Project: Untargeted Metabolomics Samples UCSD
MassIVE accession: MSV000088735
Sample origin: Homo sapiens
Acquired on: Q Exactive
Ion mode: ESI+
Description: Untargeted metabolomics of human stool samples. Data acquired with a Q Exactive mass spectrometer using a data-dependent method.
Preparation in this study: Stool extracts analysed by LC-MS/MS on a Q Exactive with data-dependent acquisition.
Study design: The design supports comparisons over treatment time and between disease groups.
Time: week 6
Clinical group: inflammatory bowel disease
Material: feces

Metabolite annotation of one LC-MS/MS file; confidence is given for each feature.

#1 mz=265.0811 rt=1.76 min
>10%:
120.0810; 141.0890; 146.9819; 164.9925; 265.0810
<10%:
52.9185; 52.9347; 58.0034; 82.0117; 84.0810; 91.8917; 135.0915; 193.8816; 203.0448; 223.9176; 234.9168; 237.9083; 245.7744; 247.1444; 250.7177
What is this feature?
Unknown.

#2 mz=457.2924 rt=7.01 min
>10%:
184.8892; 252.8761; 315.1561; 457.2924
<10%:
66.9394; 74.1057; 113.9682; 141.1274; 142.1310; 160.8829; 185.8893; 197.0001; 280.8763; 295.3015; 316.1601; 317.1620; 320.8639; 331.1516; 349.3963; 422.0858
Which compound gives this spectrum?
No confident match or formula.
